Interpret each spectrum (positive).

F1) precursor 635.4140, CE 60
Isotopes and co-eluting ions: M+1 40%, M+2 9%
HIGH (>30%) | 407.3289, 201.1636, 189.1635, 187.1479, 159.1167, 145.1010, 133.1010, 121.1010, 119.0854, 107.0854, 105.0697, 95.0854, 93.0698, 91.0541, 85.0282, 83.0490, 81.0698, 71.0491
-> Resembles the [M+H]+ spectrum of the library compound (C=C(C)C(O)CCC(C)(O)C1(O)CCC2(C)C1C(OC(C)=O)CC1C3(C)CCC(OC(=O)CC(=O)O)C(C)(C)C3CCC12C, m/z 621.3997); the precursor differs by +CH2. Likely C36H58O9, observed as [M+H]+. Suggests one more CH2 (methylated form or homolog). The scaffold is a hypothesis. Observed at 8.9 min.

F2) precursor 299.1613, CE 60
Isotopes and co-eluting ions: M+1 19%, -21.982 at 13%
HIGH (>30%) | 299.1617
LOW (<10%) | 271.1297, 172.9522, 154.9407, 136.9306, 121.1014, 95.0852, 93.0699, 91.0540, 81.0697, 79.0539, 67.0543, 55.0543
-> Composition C17H24NaO3+; not identified further. This ion alone may not settle the call. Observed at 8.9 min.

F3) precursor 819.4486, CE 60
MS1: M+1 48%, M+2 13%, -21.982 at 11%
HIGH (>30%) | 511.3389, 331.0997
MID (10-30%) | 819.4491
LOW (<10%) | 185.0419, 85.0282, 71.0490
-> Ion C42H68NaO14+, likely [M+Na]+ of C42H68O14; structure open. Likely class: Prenol lipids. Observed at 8.9 min.

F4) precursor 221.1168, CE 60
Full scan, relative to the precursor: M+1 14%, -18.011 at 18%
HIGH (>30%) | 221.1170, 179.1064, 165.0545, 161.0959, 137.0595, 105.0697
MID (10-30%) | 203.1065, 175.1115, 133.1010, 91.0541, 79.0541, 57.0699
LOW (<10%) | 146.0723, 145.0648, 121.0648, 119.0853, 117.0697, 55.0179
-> Composition C13H17O3+; not identified further. Observed at 8.9 min.

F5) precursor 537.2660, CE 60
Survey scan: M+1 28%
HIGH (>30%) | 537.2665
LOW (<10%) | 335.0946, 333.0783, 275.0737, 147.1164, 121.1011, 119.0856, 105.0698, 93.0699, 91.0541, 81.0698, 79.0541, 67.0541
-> Ion C26H42NaO10+, likely [M+Na]+ of C26H42O10; structure open. Likely class: Prenol lipids. Observed at 9.0 min.

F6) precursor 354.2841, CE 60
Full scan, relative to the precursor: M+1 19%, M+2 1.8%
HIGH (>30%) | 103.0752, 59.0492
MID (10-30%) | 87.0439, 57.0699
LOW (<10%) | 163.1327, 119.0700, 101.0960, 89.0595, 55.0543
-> Peaks explained: 119.0700 C5H11O3+, 103.0752 C5H11O2+, 101.0960 C6H13O+, 87.0439 C4H7O2+, 59.0492 C3H7O+, 57.0699 C4H9+. Ion C17H40NO6+, likely [M+NH4]+ of C17H36O6; structure open. Likely class: Organooxygen compounds. Observed at 9.0 min.
Structure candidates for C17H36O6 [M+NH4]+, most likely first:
- 0.42 CCCCOCCOCCOCOCCOCCOCCCC
- 0.58 not listed

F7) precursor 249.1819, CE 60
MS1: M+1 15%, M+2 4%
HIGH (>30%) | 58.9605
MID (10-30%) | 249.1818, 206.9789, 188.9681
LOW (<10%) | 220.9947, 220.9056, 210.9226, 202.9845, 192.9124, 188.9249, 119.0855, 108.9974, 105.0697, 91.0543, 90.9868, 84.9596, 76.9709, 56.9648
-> Unknown. Observed at 9.0 min.

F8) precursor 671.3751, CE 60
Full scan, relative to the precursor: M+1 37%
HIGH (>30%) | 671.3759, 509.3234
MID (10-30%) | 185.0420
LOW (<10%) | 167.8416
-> Composition C36H56NaO10+; not identified further. Likely class: Prenol lipids. Observed at 9.0 min.

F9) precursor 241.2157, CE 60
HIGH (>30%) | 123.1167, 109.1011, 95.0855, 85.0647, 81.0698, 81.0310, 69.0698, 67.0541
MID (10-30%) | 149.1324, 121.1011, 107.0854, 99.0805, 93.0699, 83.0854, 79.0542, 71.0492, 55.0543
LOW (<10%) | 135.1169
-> Assigned ions: 95.0855 C7H11+, 85.0647 C5H9O+, 81.0698 C6H9+. Composition C15H29O2+; not identified further. Observed at 9.1 min.

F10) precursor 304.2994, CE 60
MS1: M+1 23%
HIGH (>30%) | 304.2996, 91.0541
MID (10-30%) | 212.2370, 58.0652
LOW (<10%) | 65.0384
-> [M]+ of C21H38N: Benzododecinium, CCCCCCCCCCCC[N+](C)(C)Cc1ccccc1, or an isomer much like it. Likely class: Benzene and substituted derivatives. Observed at 9.1 min.
Structure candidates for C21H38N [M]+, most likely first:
- 0.97 Benzododecinium, CCCCCCCCCCCC[N+](C)(C)Cc1ccccc1
- 0.03 not listed

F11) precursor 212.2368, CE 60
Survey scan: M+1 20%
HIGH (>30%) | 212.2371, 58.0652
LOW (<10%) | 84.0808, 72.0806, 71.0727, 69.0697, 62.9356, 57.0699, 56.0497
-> Composition C14H30N+; not identified further. Observed at 9.1 min.

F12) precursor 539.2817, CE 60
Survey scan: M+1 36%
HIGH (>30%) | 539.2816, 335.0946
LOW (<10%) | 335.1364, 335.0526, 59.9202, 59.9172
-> Ion C26H44NaO10+, likely [M+Na]+ of C26H44O10; structure open. Likely class: Prenol lipids. Observed at 9.1 min.
Structure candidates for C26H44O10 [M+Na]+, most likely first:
- 0.34 CC1CCC(C(C)(C)OC2OC(COC3OCC(O)C(O)C3O)C(O)C(O)C2O)CC2=C1CCC2C
- 0.04 CC1=CCCC2(C)CCC(C(C)(C)OC3OC(COC4OCC(O)C(O)C4O)C(O)C(O)C3O)CC12 (in silico)
- 0.62 not listed

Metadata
Instrument: Thermo Q Exactive Orbitrap
Sample metadata: method: positive mode; run type: pooled QC; material: Plant; chromatography: Reversed phase; ACQUITY UPLC BEH C18 (100 x 2.1mm,1.7um)
Project: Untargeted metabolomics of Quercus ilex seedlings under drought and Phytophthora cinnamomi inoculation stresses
